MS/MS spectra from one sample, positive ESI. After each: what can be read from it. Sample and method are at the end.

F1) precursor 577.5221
81.071(12) = C6H9+
83.087(11) = C6H11+
85.102(7) = C6H13+
95.087(16) = C7H11+
97.102(9) = C7H13+
109.102(12) = C8H13+
121.102(5) = C9H13+
239.238(7) = C16H31O+
265.254(7)
577.522(100) = C37H69O4+ (precursor)
Composition C37H69O4+; not identified further. Likely class: Glycerolipids. Confidence 1.00. Retention 18.7 min. Energy setting: 25.

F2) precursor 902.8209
81.071(9) = C6H9+
83.086(6) = C6H11+
95.086(11) = C7H11+
97.102(6) = C7H13+
109.102(6) = C8H13+
265.254(10) = C18H33O+
601.522(7)
603.537(100)
605.552(9)
629.553(6)
Lipid: TG 54:3 (C57H104O6, [M+NH4]+). Only the total of carbons and double bonds is known. Retention 18.7 min. Energy setting: 25.

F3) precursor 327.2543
81.071(24) = C6H9+
83.087(21) = C6H11+
95.087(38) = C7H11+
97.102(20) = C7H13+
109.102(28) = C8H13+
123.118(19) = C9H15+
217.196(20)
271.229(23) = C16H31O3+ (C3H4O lost)
295.227(19)
327.254(100) = C19H35O4+ (precursor)
Composition C19H35O4+; not identified further. Confidence 0.98. Retention 18.7 min. Energy setting: 25.

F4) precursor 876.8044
81.071(6) = C6H9+
83.087(5) = C6H11+
95.087(7) = C7H11+
97.102(4) = C7H13+
109.102(5) = C8H13+
135.118(4)
265.254(8)
577.521(100)
579.531(4)
603.537(60)
Level 3: TG 52:2 | C55H102O6 | [M+NH4]+. Retention 18.7 min. Energy setting: 25.

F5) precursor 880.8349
81.071(5) = C6H9+
95.086(9) = C7H11+
97.102(5) = C7H13+
109.102(6) = C8H13+
578.525(8)
579.537(100)
580.538(7)
581.542(7)
606.555(8)
607.568(59)
[M+NH4]+ of TG 52:0, C55H106O6 (rule-based lipid annotation). Retention 18.7 min. Energy setting: 25.

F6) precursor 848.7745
81.071(7) = C6H9+
83.087(5) = C6H11+
95.087(9) = C7H11+
109.102(5) = C8H13+
239.238(5)
549.490(57) = C35H65O4+
551.505(23)
575.506(100)
577.521(54)
603.538(6) = C39H71O4+
Lipid: TG 50:2 (C53H98O6, [M+NH4]+). Retention 18.8 min. Energy setting: 25.

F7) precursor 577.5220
81.071(11) = C6H9+
83.087(11) = C6H11+
85.102(7) = C6H13+
95.086(16) = C7H11+
97.102(8) = C7H13+
109.102(10) = C8H13+
121.102(5) = C9H13+
239.238(6)
265.254(7) = C18H33O+
577.521(100) = C37H69O4+ (precursor)
Composition C37H69O4+; not identified further. Likely class: Glycerolipids. Confidence 1.00. Retention 18.8 min. Energy setting: 25.

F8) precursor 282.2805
81.071(11) = C6H9+
83.087(18) = C6H11+ (C12H25NO lost)
95.087(11) = C7H11+ (C11H25NO lost)
97.102(19) = C7H13+ (C11H23NO lost)
109.102(10) = C8H13+ (C10H23NO lost)
111.118(12) = C8H15+ (C10H21NO lost)
135.118(11) = C10H15+ (C8H21NO lost)
247.243(29) = C18H31+ (H2O + NH3 lost)
265.254(22) = C18H33O+ (NH3 lost)
282.280(100) = C18H36NO+ (precursor)
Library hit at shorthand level: FA 18:1 amide | C18H35NO | [M+H]+. Class: fatty acid amide. Retention 18.8 min. Energy setting: 25.

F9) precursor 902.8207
81.071(5) = C6H9+
95.086(6) = C7H11+
109.102(4)
265.254(8)
575.506(5) = C37H67O4+
601.523(7) = C39H69O4+
602.524(4)
603.537(100)
605.552(10)
629.554(6) = C41H73O4+
Lipid: TG 54:3 (C57H104O6, [M+NH4]+). Sum composition; the individual chains are not resolved. Retention 18.8 min. Energy setting: 25.

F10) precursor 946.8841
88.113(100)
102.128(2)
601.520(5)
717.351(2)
Composition C60H116NO6+; not identified further. Likely class: Glycerolipids. Confidence 0.92. Retention 18.8 min. Energy setting: 25.

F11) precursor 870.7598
81.071(23) = C6H9+
95.086(24) = C7H11+
121.102(16) = C9H13+
123.118(17) = C9H15+
549.491(15) = C35H65O4+
571.475(20) = C37H63O4+
573.491(100) = C37H65O4+
575.508(59) = C37H67O4+
597.492(40) = C39H65O4+
599.505(48)
Likely formula C55H96O6 ([M+NH4]+, ion C55H100NO6+). Likely class: Glycerolipids. Confidence 0.93. Retention 18.8 min. Energy setting: 25.

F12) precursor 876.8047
81.071(4) = C6H9+
83.087(4)
95.087(5) = C7H11+
109.102(4)
265.254(7)
575.506(3)
576.510(4)
577.521(100)
579.532(4)
603.537(59)
[M+NH4]+ of TG 52:2, C55H102O6 (rule-based lipid annotation). Only the total of carbons and double bonds is known. Retention 18.8 min. Energy setting: 25.

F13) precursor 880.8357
81.071(5) = C6H9+
95.087(9) = C7H11+
97.102(5) = C7H13+
109.102(6) = C8H13+
578.525(7)
579.537(100)
580.540(7)
581.543(5)
606.555(6)
607.568(59)
[M+NH4]+ of TG 52:0, C55H106O6 (rule-based lipid annotation). Sum composition; the individual chains are not resolved. Retention 18.9 min. Energy setting: 25.

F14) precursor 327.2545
81.071(30) = C6H9+
83.086(21) = C6H11+
89.061(18)
95.087(38) = C7H11+
97.102(22) = C7H13+
109.102(31) = C8H13+
217.196(20) = C16H25+ (C3H10O4 lost)
271.228(25) = C16H31O3+ (C3H4O lost)
295.228(20) = C18H31O3+ (CH4O lost)
327.255(100) = C19H35O4+ (precursor)
Composition C19H35O4+; not identified further. Confidence 0.98. Retention 18.9 min. Energy setting: 25.

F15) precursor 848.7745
81.071(9) = C6H9+
83.086(6) = C6H11+
95.086(11) = C7H11+
109.102(7) = C8H13+
239.238(6) = C16H31O+
549.490(54) = C35H65O4+
551.505(23)
575.506(100)
577.521(53)
603.537(6)
Level 3: TG 50:2 | C53H98O6 | [M+NH4]+. Retention 18.9 min. Energy setting: 25.

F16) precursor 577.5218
81.071(12) = C6H9+
83.087(13) = C6H11+
85.102(7) = C6H13+
95.086(18) = C7H11+
97.102(8) = C7H13+
109.102(11) = C8H13+
121.102(6) = C9H13+
239.238(6) = C16H31O+
265.254(8) = C18H33O+
577.521(100) = C37H69O4+ (precursor)
Composition C37H69O4+; not identified further. Likely class: Glycerolipids. Confidence 1.00. Retention 18.9 min. Energy setting: 25.

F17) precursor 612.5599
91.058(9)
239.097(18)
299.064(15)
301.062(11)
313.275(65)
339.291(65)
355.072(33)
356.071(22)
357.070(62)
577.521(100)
[M+NH4]+ of DG 16:0_18:1, C37H70O5 (rule-based lipid annotation). Retention 18.9 min. Energy setting: 25.

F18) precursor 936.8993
85.102(5) = C6H13+
88.113(3)
102.129(100)
103.132(2)
635.599(3)
878.728(3)
908.198(3)
Composition C59H118NO6+; not identified further. Likely class: Glycerolipids. Confidence 0.99. Retention 18.9 min. Energy setting: 25.

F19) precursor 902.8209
81.071(5) = C6H9+
83.087(5) = C6H11+
95.086(7) = C7H11+
265.254(9)
575.505(4)
601.522(7) = C39H69O4+
602.526(5)
603.537(100)
605.552(9)
629.554(6) = C41H73O4+
Lipid: TG 54:3 (C57H104O6, [M+NH4]+). Sum composition; the individual chains are not resolved. Retention 18.9 min. Energy setting: 25.

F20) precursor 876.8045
81.071(5) = C6H9+
83.086(4) = C6H11+
95.086(8) = C7H11+
97.102(4) = C7H13+
109.102(5) = C8H13+
135.117(4)
265.254(8) = C18H33O+
577.521(100)
579.532(4)
603.537(57)
Level 3: TG 52:2 | C55H102O6 | [M+NH4]+. Retention 19.0 min. Energy setting: 25.

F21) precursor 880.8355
81.071(6) = C6H9+
95.086(8) = C7H11+
97.102(5) = C7H13+
109.102(6) = C8H13+
578.526(6)
579.537(100)
580.539(6)
581.541(5)
606.556(7)
607.568(59)
Lipid: TG 52:0 (C55H106O6, [M+NH4]+). Retention 19.0 min. Energy setting: 25.

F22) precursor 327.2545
81.071(29) = C6H9+
83.087(19) = C6H11+
89.061(16)
95.086(38) = C7H11+
97.102(21) = C7H13+
109.102(27) = C8H13+
123.118(21) = C9H15+
217.196(20)
271.228(27)
327.254(100) = C19H35O4+ (precursor)
Composition C19H35O4+; not identified further. Confidence 0.98. Retention 19.0 min. Energy setting: 25.

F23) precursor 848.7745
81.071(8) = C6H9+
83.086(6) = C6H11+
95.086(9) = C7H11+
109.102(7) = C8H13+
265.253(5)
549.490(54)
551.505(23)
575.505(100)
577.521(51)
603.537(6)
triacylglycerol; TG 50:2; C53H98O6; [M+NH4]+. Retention 19.0 min. Energy setting: 25.

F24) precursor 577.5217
81.071(12) = C6H9+
83.086(12) = C6H11+
85.102(7) = C6H13+
95.086(18) = C7H11+
97.102(8) = C7H13+
109.102(10) = C8H13+
135.118(7) = C10H15+
239.238(7) = C16H31O+
265.253(8)
577.521(100) = C37H69O4+ (precursor)
Composition C37H69O4+; not identified further. Likely class: Glycerolipids. Confidence 1.00. Retention 19.0 min. Energy setting: 25.

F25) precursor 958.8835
85.102(6) = C6H13+
88.114(3)
102.129(100) = C6H16N+
241.161(7) = C17H21O+
297.223(6) = C21H29O+
537.378(5)
603.537(4) = C37H72NaO4+
631.558(3)
659.602(8) = C41H80NaO4+
824.469(3)
Composition C59H117NNaO6+; not identified further. This ion alone may not settle the call. Confidence 0.97. Retention 19.0 min. Energy setting: 25.

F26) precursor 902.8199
81.071(5) = C6H9+
95.086(7) = C7H11+
109.102(5) = C8H13+
121.102(4) = C9H13+
265.254(8)
601.522(7) = C39H69O4+
602.526(5)
603.537(100)
605.551(9)
629.554(6) = C41H73O4+
triacylglycerol; TG 54:3; C57H104O6; [M+NH4]+. Retention 19.0 min. Energy setting: 25.

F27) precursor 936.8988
85.102(7) = C6H13+
102.129(100)
103.132(2)
110.937(2)
222.140(2)
635.595(5)
Composition C59H118NO6+; not identified further. Likely class: Glycerolipids. Confidence 0.99. Retention 19.0 min. Energy setting: 25.

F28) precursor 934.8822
85.102(6) = C6H13+
88.113(5)
102.129(100)
604.540(5)
605.548(8)
607.566(8)
633.584(19)
634.585(10) = C40H76NO4+
635.590(12)
661.605(7)
Composition C59H116NO6+; not identified further. Confidence 0.98. Retention 19.0 min. Energy setting: 25.

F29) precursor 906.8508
81.071(8) = C6H9+
95.087(10) = C7H11+
109.102(8) = C8H13+
577.521(16)
579.532(8)
604.541(7)
605.553(100)
606.555(15)
607.567(67)
633.583(22)
Level 3: TG 54:1 | C57H108O6 | [M+NH4]+. Sum composition; the individual chains are not resolved. Retention 19.1 min. Energy setting: 25.

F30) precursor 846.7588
81.071(12) = C6H9+
83.086(8) = C6H11+
95.087(15) = C7H11+
109.102(8) = C8H13+
121.102(8) = C9H13+
547.475(28) = C35H63O4+
549.490(61) = C35H65O4+
573.490(70) = C37H65O4+
575.506(100) = C37H67O4+
601.523(11) = C39H69O4+
Likely formula C53H96O6 ([M+NH4]+, ion C53H100NO6+). Likely class: Glycerolipids. Confidence 0.98. Retention 19.1 min. Energy setting: 25.

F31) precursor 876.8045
81.071(6) = C6H9+
83.087(5) = C6H11+
95.086(9) = C7H11+
97.102(4) = C7H13+
109.102(5) = C8H13+
121.102(4)
265.254(8)
577.521(100)
579.531(4)
603.537(57)
Lipid: TG 52:2 (C55H102O6, [M+NH4]+). Retention 19.1 min. Energy setting: 25.

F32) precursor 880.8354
83.087(5) = C6H11+
95.086(8) = C7H11+
97.102(5) = C7H13+
109.102(6) = C8H13+
578.525(8)
579.537(100)
580.539(8)
581.542(6)
606.556(8)
607.568(59)
triacylglycerol; TG 52:0; C55H106O6; [M+NH4]+. Retention 19.1 min. Energy setting: 25.

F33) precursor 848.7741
81.071(8) = C6H9+
83.086(6) = C6H11+
95.086(10) = C7H11+
109.102(7) = C8H13+
239.238(6)
549.490(49) = C35H65O4+
551.505(22)
575.506(100)
577.522(51) = C37H69O4+
603.538(6) = C39H71O4+
[M+NH4]+ of TG 50:2, C53H98O6 (rule-based lipid annotation). Retention 19.1 min. Energy setting: 25.

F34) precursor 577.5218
81.071(13) = C6H9+
83.087(12) = C6H11+
85.102(7) = C6H13+
95.087(17) = C7H11+
97.102(9) = C7H13+
109.102(12) = C8H13+
121.102(6) = C9H13+
123.118(6) = C9H15+
265.254(7)
577.521(100) = C37H69O4+ (precursor)
Composition C37H69O4+; not identified further. Likely class: Glycerolipids. Confidence 1.00. Retention 19.1 min. Energy setting: 25.

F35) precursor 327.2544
81.071(23) = C6H9+
83.086(18) = C6H11+
89.061(18)
95.086(37) = C7H11+
97.102(21) = C7H13+
109.102(34) = C8H13+
123.118(18) = C9H15+
271.227(28)
295.229(20) = C18H31O3+ (CH4O lost)
327.255(100) = C19H35O4+ (precursor)
Composition C19H35O4+; not identified further. Confidence 0.98. Retention 19.1 min. Energy setting: 25.

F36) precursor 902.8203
81.071(6) = C6H9+
83.086(5) = C6H11+
95.086(8) = C7H11+
109.102(5) = C8H13+
121.102(5) = C9H13+
265.254(9) = C18H33O+
601.522(7)
603.537(100)
605.551(9)
629.554(6) = C41H73O4+
Level 3: TG 54:3 | C57H104O6 | [M+NH4]+. Retention 19.1 min. Energy setting: 25.

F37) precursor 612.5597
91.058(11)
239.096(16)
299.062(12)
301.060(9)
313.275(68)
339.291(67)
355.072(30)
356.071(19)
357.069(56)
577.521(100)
diacylglycerol; DG 16:0_18:1; C37H70O5; [M+NH4]+. Retention 19.2 min. Energy setting: 25.

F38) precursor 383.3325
81.071(3) = C6H9+
95.087(1) = C7H11+
97.102(1) = C7H13+
109.102(1) = C8H13+
157.102(1) = C12H13+
163.149(1) = C12H19+
175.112(1) = C12H15O+
247.244(1) = C18H31+ (C9H12O lost)
365.324(1) = C27H41+ (H2O lost)
383.332(100) = C27H43O+ (precursor)
Composition C27H43O+; not identified further. Likely class: Steroids and steroid derivatives. Confidence 1.00. Retention 19.2 min. Energy setting: 25.

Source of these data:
Mass spectrometer: Thermo Q Exactive Plus Orbitrap
Study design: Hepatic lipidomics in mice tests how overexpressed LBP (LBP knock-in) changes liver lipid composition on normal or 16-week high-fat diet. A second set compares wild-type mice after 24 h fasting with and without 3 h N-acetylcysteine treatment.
This injection: run type: pooled QC; method: positive mode, reversed phase C18; chromatography: Reversed phase; ACQUITY UPLC CSH C18 (100 x 2.1mm,1.7um); material: Liver
Dataset: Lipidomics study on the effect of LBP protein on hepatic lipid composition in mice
